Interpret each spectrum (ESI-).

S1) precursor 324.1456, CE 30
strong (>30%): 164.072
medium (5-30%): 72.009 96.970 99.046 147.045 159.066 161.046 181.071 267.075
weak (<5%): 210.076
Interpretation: The ion is C16H22NO6-. Likely class: Carboxylic acids and derivatives. Retention 84 s.
Assigned peaks: m/z 210.076 C10H12NO4-; m/z 181.071 C6H13O6-; m/z 164.072 C9H10NO2-; m/z 161.046 C6H9O5-; m/z 159.066 C7H11O4-; m/z 147.045 C9H7O2-; m/z 99.046 C5H7O2-; m/z 72.009 C2H2NO2-

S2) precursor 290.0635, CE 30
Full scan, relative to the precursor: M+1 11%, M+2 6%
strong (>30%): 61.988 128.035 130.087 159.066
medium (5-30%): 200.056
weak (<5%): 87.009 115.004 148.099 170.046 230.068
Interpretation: The ion is best explained as C9H12N3O8-. Retention 85 s.
Assigned peaks: m/z 200.056 C8H10NO5-; m/z 170.046 C7H8NO4-; m/z 159.066 C7H11O4-; m/z 130.087 C6H12NO2-; m/z 128.035 C5H6NO3-

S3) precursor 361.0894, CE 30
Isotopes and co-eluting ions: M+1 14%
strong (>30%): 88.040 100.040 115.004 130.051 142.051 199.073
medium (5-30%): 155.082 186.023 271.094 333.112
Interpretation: Ion C13H17N2O10-; neutral C13H18N2O10, RDBE 6; structure open. Retention 85 s.
Assigned peaks: m/z 271.094 C11H15N2O6-; m/z 199.073 C8H11N2O4-; m/z 155.082 C7H11N2O2-; m/z 142.051 C6H8NO3-; m/z 130.051 C5H8NO3-; m/z 115.004 C4H3O4-; m/z 100.040 C4H6NO2-; m/z 88.040 C3H6NO2-

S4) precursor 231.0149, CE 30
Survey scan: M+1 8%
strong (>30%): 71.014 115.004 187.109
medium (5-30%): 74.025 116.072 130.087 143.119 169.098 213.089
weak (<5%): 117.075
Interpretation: The ion is C8H7O8-. Retention 85 s.
Assigned peaks: m/z 115.004 C4H3O4-; m/z 71.014 C3H3O2-

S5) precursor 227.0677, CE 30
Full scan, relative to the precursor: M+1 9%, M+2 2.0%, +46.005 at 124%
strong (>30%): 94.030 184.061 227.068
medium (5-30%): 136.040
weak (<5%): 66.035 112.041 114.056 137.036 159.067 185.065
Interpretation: [M-H]- of deoxyuridine (C9H12N2O5); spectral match. O=c1nc(O)ccn1C1CC(O)C(CO)O1 A positional isomer or stereoisomer could give the same spectrum. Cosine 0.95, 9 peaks. Retention 86 s.
Assigned peaks: m/z 227.068 C9H11N2O5- precursor; m/z 184.061 C8H10NO4-; m/z 137.036 C6H5N2O2-; m/z 136.040 C7H6NO2-; m/z 112.041 C5H6NO2-; m/z 94.030 C5H4NO-; m/z 66.035 C4H4N-

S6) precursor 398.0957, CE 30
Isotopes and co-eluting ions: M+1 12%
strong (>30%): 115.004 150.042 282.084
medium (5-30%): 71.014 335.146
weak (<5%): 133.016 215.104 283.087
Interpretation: Ion C14H16N5O9-; neutral C14H17N5O9, RDBE 9; structure open. Retention 87 s.
Assigned peaks: m/z 282.084 C10H12N5O5-; m/z 150.042 C5H4N5O-; m/z 115.004 C4H3O4-; m/z 71.014 C3H3O2-

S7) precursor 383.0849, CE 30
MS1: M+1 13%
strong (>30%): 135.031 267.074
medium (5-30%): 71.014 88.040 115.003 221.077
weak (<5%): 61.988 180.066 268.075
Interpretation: Best ion formula, uncertain: C14H15N4O9-. Retention 87 s.
Assigned peaks: m/z 267.074 C10H11N4O5-; m/z 135.031 C5H3N4O-; m/z 115.003 C4H3O4-; m/z 88.040 C3H6NO2-; m/z 71.014 C3H3O2-

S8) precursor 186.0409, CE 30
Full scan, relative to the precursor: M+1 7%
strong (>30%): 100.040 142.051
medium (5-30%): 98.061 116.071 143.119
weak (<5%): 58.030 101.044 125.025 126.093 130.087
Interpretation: Ion C7H8NO5-, likely [M-H]- of C7H9NO5; structure open. Retention 87 s.
Ranked candidates for C7H9NO5 [M-H]-: 18% 2-acetamidopent-2-enedioic acid, CC(=O)NC(=CCC(=O)O)C(=O)O; 15% Macpca, O=C(O)CC(=O)NC1(C(=O)O)CC1; 67% not listed
Assigned peaks: m/z 142.051 C6H8NO3-; m/z 125.025 C6H5O3-; m/z 100.040 C4H6NO2-; m/z 98.061 C5H8NO-

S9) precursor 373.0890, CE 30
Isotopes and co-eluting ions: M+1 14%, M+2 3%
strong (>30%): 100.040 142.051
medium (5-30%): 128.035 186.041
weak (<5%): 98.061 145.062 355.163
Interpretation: Best ion formula, uncertain: C14H17N2O10-. This ion alone may not settle the call. Retention 87 s.
Assigned peaks: m/z 186.041 C7H8NO5-; m/z 142.051 C6H8NO3-; m/z 128.035 C5H6NO3-; m/z 100.040 C4H6NO2-

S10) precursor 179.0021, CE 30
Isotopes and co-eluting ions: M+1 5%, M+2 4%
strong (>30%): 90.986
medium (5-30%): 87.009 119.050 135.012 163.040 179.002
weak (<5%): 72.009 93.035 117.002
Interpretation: The ion is C5H7O5S-. Retention 88 s.
Assigned peaks: m/z 179.002 C5H7O5S- precursor; m/z 135.012 C4H7O3S-; m/z 90.986 C2H3O2S-; m/z 87.009 C3H3O3-

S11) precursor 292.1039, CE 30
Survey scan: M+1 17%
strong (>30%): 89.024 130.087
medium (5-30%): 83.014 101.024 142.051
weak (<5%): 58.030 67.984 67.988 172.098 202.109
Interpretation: Ion C11H18NO8-, likely [M-H]- of C11H19NO8; structure open. Likely class: Organooxygen compounds. Retention 88 s.
Ranked candidates for C11H19NO8 [M-H]-: 75% N-Acetylmuramic acid, CC(=O)NC(C=O)C(OC(C)C(=O)O)C(O)C(O)CO; 3% CC(=O)OC1OC(CO)C(O)C(OC(C)C(=O)O)C1N; 22% not listed
Assigned peaks: m/z 142.051 C6H8NO3-; m/z 130.087 C6H12NO2-; m/z 101.024 C4H5O3-; m/z 89.024 C3H5O3-; m/z 83.014 C4H3O2-

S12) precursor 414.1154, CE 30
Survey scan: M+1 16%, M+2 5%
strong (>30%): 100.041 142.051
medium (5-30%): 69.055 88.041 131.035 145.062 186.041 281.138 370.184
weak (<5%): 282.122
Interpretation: Formula C16H21N3O10 ([M-H]-), rings plus double bonds: 8. No structure assigned. Retention 88 s.
Assigned peaks: m/z 281.138 C13H19N3O4-•; m/z 186.041 C7H8NO5-; m/z 145.062 C5H9N2O3-; m/z 142.051 C6H8NO3-; m/z 131.035 C5H7O4-; m/z 100.041 C4H6NO2-; m/z 88.041 C3H6NO2-

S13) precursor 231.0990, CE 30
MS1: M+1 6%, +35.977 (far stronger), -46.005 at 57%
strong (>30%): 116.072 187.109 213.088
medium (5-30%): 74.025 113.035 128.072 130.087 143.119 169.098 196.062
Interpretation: The ion is C9H15N2O5-. Likely class: Carboxylic acids and derivatives. Retention 89 s.
Assigned peaks: m/z 213.088 C9H13N2O4-; m/z 196.062 C9H10NO4-; m/z 187.109 C8H15N2O3-; m/z 169.098 C8H13N2O2-; m/z 143.119 C7H15N2O-; m/z 130.087 C6H12NO2-; m/z 128.072 C6H10NO2-; m/z 116.072 C5H10NO2-; m/z 113.035 C4H5N2O2-; m/z 74.025 C2H4NO2-

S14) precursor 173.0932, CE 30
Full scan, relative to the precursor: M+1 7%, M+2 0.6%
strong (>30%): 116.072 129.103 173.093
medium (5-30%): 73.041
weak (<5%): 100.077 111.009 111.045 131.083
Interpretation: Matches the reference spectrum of Gly-Val. Formula C7H14N2O3, ion [M-H]-, structure O=C(CN)NC(C(=O)O)C(C)C. Regioisomers cannot be ruled out by MS2. Compound class: Organic acids and derivatives / Carboxylic acids and derivatives. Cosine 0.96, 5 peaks. Retention 89 s.
Assigned peaks: m/z 173.093 C7H13N2O3- precursor; m/z 129.103 C6H13N2O-; m/z 116.072 C5H10NO2- (*NC(C(=O)O)C(C)C); m/z 100.077 C5H10NO-; m/z 73.041 C2H5N2O-

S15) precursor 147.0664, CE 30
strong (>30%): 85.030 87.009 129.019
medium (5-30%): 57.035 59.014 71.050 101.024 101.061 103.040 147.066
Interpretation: The ion is C6H11O4-. Retention 90 s.
Assigned peaks: m/z 147.066 C6H11O4- precursor; m/z 103.040 C4H7O3-; m/z 101.061 C5H9O2-; m/z 101.024 C4H5O3-; m/z 87.009 C3H3O3-; m/z 85.030 C4H5O2-; m/z 71.050 C4H7O-; m/z 59.014 C2H3O2-; m/z 57.035 C3H5O-

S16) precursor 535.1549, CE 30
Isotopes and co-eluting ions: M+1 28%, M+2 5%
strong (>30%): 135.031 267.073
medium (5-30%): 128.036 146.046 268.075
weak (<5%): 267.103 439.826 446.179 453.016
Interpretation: The ion is C20H23N8O10-. Likely class: Purine nucleosides. Retention 90 s.
Assigned peaks: m/z 267.073 C10H11N4O5-; m/z 146.046 C5H8NO4-; m/z 135.031 C5H3N4O-; m/z 128.036 C5H6NO3-

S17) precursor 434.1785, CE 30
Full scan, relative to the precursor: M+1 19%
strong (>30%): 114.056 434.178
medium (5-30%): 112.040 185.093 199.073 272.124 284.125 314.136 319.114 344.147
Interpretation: Ion C17H28N3O10-, likely [M-H]- of C17H29N3O10; structure open. Retention 91 s.
Assigned peaks: m/z 434.178 C17H28N3O10- precursor; m/z 344.147 C14H22N3O7-; m/z 319.114 C12H19N2O8-; m/z 314.136 C13H20N3O6-; m/z 284.125 C12H18N3O5-; m/z 272.124 C11H18N3O5-; m/z 199.073 C8H11N2O4-; m/z 185.093 C8H13N2O3-; m/z 114.056 C5H8NO2-; m/z 112.040 C5H6NO2-

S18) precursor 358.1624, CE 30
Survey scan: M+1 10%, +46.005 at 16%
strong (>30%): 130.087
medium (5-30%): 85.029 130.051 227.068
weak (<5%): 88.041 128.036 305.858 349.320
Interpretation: Ion C15H24N3O7-, likely [M-H]- of C15H25N3O7; structure open. Retention 91 s.
Assigned peaks: m/z 227.068 C9H11N2O5-; m/z 130.087 C6H12NO2-; m/z 130.051 C5H8NO3-; m/z 128.036 C5H6NO3-; m/z 88.041 C3H6NO2-; m/z 85.029 C4H5O2-

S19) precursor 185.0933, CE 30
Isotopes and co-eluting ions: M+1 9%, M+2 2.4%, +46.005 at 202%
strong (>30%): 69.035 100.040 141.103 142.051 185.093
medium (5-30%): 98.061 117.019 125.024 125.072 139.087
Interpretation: The ion is C8H13N2O3-. Retention 91 s.
Assigned peaks: m/z 185.093 C8H13N2O3- precursor; m/z 142.051 C6H8NO3-; m/z 141.103 C7H13N2O-; m/z 139.087 C7H11N2O-; m/z 125.072 C6H9N2O-; m/z 125.024 C6H5O3-; m/z 100.040 C4H6NO2-; m/z 98.061 C5H8NO-; m/z 69.035 C4H5O-

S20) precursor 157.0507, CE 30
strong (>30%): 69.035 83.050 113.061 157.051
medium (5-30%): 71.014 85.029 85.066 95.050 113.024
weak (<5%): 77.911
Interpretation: The ion is C7H9O4-. Retention 92 s.
Assigned peaks: m/z 157.051 C7H9O4- precursor; m/z 113.061 C6H9O2-; m/z 113.024 C5H5O3-; m/z 95.050 C6H7O-; m/z 85.066 C5H9O-; m/z 85.029 C4H5O2-; m/z 83.050 C5H7O-; m/z 71.014 C3H3O2-; m/z 69.035 C4H5O-

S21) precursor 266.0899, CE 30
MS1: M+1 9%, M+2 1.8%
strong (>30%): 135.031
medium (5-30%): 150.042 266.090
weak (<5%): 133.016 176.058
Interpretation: Ion C10H12N5O4-, likely [M-H]- of C10H13N5O4; structure open. Retention 92 s.
Assigned peaks: m/z 266.090 C10H12N5O4- precursor; m/z 150.042 C5H4N5O-; m/z 135.031 C5H3N4O-

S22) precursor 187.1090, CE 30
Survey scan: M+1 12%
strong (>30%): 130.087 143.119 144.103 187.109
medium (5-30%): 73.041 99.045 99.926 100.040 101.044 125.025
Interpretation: The ion is C8H15N2O3-. Likely class: Carboxylic acids and derivatives. May be an in-source fragment. Retention 92 s.
Assigned peaks: m/z 187.109 C8H15N2O3- precursor; m/z 144.103 C7H14NO2-; m/z 143.119 C7H15N2O-; m/z 130.087 C6H12NO2-; m/z 100.040 C4H6NO2-; m/z 99.045 C5H7O2-; m/z 73.041 C2H5N2O-

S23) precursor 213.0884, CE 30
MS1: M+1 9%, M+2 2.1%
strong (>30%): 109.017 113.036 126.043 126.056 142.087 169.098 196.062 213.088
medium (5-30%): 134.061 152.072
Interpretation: Ion C9H13N2O4-, likely [M-H]- of C9H14N2O4; structure open. Likely class: Carboxylic acids and derivatives. Retention 93 s.
Ranked candidates for C9H14N2O4 [M-H]-: 11% CC(C)C(C(=O)O)N1C(=O)CC(N)C1=O (in silico); 9% Cairomycin A, CC(C)C1NC(=O)C(CC(=O)O)NC1=O; 4% CC(C)C(NC(=O)C=CC(N)=O)C(=O)O (in silico); 76% not listed
Assigned peaks: m/z 213.088 C9H13N2O4- precursor; m/z 196.062 C9H10NO4-; m/z 169.098 C8H13N2O2-; m/z 152.072 C8H10NO2-; m/z 142.087 C7H12NO2-; m/z 134.061 C8H8NO-; m/z 126.056 C6H8NO2-; m/z 126.043 C5H6N2O2-•; m/z 113.036 C4H5N2O2-; m/z 109.017 C5H3NO2-•

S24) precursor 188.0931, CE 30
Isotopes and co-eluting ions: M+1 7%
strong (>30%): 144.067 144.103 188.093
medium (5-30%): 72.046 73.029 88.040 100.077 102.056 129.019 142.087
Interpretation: The ion is C8H14NO4-. Retention 94 s.
Assigned peaks: m/z 188.093 C8H14NO4- precursor; m/z 144.103 C7H14NO2-; m/z 144.067 C6H10NO3-; m/z 142.087 C7H12NO2-; m/z 129.019 C5H5O4-; m/z 102.056 C4H8NO2-; m/z 100.077 C5H10NO-; m/z 88.040 C3H6NO2-; m/z 73.029 C3H5O2-; m/z 72.046 C3H6NO-

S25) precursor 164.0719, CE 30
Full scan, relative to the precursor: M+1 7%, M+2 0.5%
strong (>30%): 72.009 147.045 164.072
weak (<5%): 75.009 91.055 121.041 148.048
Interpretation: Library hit: Phenylalanine; C9H11NO2; [M-H]-; NC(Cc1ccccc1)C(=O)O. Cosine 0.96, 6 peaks. Retention 95 s.
Assigned peaks: m/z 164.072 C9H10NO2- precursor; m/z 147.045 C9H7O2-; m/z 91.055 C7H7- (*Cc1ccccc1); m/z 72.009 C2H2NO2-

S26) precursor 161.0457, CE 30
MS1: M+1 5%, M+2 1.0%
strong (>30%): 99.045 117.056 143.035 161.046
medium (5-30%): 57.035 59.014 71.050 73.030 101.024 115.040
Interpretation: The ion is C6H9O5-. Likely class: Fatty Acyls. Retention 95 s.
Assigned peaks: m/z 161.046 C6H9O5- precursor; m/z 143.035 C6H7O4-; m/z 117.056 C5H9O3-; m/z 115.040 C5H7O3-; m/z 101.024 C4H5O3-; m/z 99.045 C5H7O2-; m/z 73.030 C3H5O2-; m/z 71.050 C4H7O-; m/z 59.014 C2H3O2-; m/z 57.035 C3H5O-

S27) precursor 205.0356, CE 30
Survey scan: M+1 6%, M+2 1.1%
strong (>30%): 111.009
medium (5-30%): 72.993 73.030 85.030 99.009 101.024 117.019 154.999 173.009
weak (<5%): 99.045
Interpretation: Ion C7H9O7-, likely [M-H]- of C7H10O7; structure open. Likely class: Carboxylic acids and derivatives. Retention 96 s.
Assigned peaks: m/z 173.009 C6H5O6-; m/z 117.019 C4H5O4-; m/z 111.009 C5H3O3-; m/z 101.024 C4H5O3-; m/z 99.045 C5H7O2-; m/z 99.009 C4H3O3-; m/z 85.030 C4H5O2-; m/z 73.030 C3H5O2-; m/z 72.993 C2HO3-

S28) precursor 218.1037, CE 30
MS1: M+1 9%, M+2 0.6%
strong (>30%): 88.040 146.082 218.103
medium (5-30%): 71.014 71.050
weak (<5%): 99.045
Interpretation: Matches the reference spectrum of pantothenic acid. Formula C9H17NO5, ion [M-H]-, structure CC(C)(CO)C(O)C(=O)NCCC(=O)O. Stereochemistry is not determined. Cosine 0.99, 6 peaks. Retention 96 s.
Assigned peaks: m/z 218.103 C9H16NO5- precursor; m/z 146.082 C6H12NO3- (*NC(=O)C(O)C(C)(C)CO); m/z 99.045 C5H7O2-; m/z 88.040 C3H6NO2-; m/z 71.050 C4H7O- (*C(C)(C)CO); m/z 71.014 C3H3O2-

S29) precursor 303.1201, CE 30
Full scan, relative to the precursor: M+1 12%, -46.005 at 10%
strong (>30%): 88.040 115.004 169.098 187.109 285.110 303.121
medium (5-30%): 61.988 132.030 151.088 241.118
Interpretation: The ion is C12H19N2O7-. Likely class: Carboxylic acids and derivatives. Retention 97 s.
Assigned peaks: m/z 303.121 C12H19N2O7- precursor; m/z 285.110 C12H17N2O6-; m/z 187.109 C8H15N2O3-; m/z 169.098 C8H13N2O2-; m/z 151.088 C8H11N2O-; m/z 132.030 C4H6NO4-; m/z 115.004 C4H3O4-; m/z 88.040 C3H6NO2-

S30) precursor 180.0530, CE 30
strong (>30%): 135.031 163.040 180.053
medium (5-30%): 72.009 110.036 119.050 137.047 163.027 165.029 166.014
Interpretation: Ion C6H6N5O2-, likely [M-H]- of C6H7N5O2; structure open. Likely class: Imidazopyrimidines. Retention 98 s.
Ranked candidates for C6H7N5O2 [M-H]-: 22% 2-imino-7-methyl-3H-purine-6,8-diol, Cn1c(=O)[nH]c2[nH]c(N)nc(=O)c21; 19% 2-amino-9-methyl-1,7-dihydropurine-6,8-dione, Cn1c(=O)[nH]c2c(=O)[nH]c(N)nc21; 8% 2-amino-3-methyl-7,9-dihydropurine-6,8-dione, Cn1c(N)nc(=O)c2[nH]c(=O)[nH]c21; 8% Cn1c(=O)[nH]c2c(N)[nH]c(=O)nc21; 4% 2-amino-4a,5,7,8-tetrahydropteridine-4,6-dione, NC1=NC(=O)C2NC(=O)CNC2=N1; 39% not listed
Assigned peaks: m/z 180.053 C6H6N5O2- precursor; m/z 137.047 C5H5N4O-; m/z 135.031 C5H3N4O-; m/z 110.036 C4H4N3O-; m/z 72.009 C2H2NO2-

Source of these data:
MS platform: Thermo Scientific Q Exactive Plus
Repository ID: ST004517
